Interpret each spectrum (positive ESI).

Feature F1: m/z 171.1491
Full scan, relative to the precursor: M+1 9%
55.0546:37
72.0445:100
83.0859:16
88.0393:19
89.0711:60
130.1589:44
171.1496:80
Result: Ion C9H19N2O+, likely [M+H]+ of C9H18N2O; structure open. (p = 0.93). Retention time: 652 s. CE 53.
Candidates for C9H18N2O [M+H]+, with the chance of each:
- 3-Cyclohexyl-1,1-dimethylurea, CN(C)C(=O)NC1CCCCC1 26%
- none of these 74%
Assigned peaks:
- 55.0546: C4H7+
- 72.0445: C3H6NO+
- 83.0859: C6H11+
- 89.0711: C3H9N2O+
- 171.1496: precursor

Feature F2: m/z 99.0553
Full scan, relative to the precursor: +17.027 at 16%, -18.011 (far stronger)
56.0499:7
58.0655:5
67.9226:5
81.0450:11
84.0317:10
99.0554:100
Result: Ion C4H7N2O+, likely [M+H]+ of C4H6N2O; structure open. (p = 0.73). Retention time: 823 s. CE 53.
Assigned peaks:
- 56.0499: C3H6N+
- 81.0450: C4H5N2+
- 99.0554: precursor

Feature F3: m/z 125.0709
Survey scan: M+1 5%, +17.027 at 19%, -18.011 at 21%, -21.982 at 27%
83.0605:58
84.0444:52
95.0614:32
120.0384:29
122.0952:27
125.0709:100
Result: The ion is C6H9N2O+. (p = 0.97). Retention time: 901 s. CE 53.
Assigned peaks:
- 83.0605: C4H7N2+
- 84.0444: C4H6NO+
- 95.0614: C5H7N2+
- 125.0709: precursor

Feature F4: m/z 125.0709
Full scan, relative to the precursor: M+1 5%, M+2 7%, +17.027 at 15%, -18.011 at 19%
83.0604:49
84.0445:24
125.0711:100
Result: The ion is C6H9N2O+. (p = 0.99). Retention time: 1014 s. CE 53.
Assigned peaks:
- 83.0604: C4H7N2+
- 84.0445: C4H6NO+
- 125.0711: precursor

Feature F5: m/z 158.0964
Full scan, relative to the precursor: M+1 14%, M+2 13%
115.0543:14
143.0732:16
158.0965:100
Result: The ion is C11H12N+. (p = 1.00). Retention time: 1049 s. CE 53.
Candidates, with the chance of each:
- 2,6-Dimethylquinoline, Cc1ccc2nc(C)ccc2c1 as [M+H]+ 7%
- Cc1ccc2ccccc2[n+]1C as [M]+ 5%
- none of these 88%
Assigned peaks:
- 115.0543: C9H7+
- 143.0732: C10H9N+•
- 158.0965: precursor

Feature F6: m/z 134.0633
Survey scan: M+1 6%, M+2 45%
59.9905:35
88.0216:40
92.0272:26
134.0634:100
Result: The ion is C5H12NOS+. (p = 0.97). Retention time: 1056 s. CE 53.
Candidates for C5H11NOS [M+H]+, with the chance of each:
- O-ethyl N-ethylcarbamothioate, CCNC(=S)OCC 18%
- N-methoxy-N-propan-2-ylmethanethioamide, CON(C=S)C(C)C 4%
- none of these 78%
Assigned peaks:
- 59.9905: CH2NS+
- 88.0216: C3H6NS+
- 134.0634: precursor

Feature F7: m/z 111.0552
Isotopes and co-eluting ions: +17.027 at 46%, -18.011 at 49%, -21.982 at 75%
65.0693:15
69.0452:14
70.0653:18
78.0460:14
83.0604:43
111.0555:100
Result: Ion C5H7N2O+, likely [M+H]+ of C5H6N2O; structure open. Likely class: Azoles. (p = 0.96). Retention time: 1123 s. CE 53.
Candidates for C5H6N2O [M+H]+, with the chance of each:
- 1-Acetylimidazole, CC(=O)n1ccnc1 32%
- none of these 68%
Assigned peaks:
- 69.0452: C3H5N2+
- 83.0604: C4H7N2+
- 111.0555: precursor

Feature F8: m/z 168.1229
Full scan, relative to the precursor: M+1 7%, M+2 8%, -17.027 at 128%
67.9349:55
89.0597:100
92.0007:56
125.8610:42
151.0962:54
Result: The ion is C6H18NO4+. This ion alone may not settle the call. (p = 0.96). Retention time: 1127 s. CE 53.
Assigned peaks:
- 89.0597: C4H9O2+
- 151.0962: C6H15O4+

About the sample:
Mass spectrometer: Thermo Q Exactive Orbitrap
Study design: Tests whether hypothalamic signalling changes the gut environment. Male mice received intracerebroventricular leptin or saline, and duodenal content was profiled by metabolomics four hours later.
Run type: blank
Dataset: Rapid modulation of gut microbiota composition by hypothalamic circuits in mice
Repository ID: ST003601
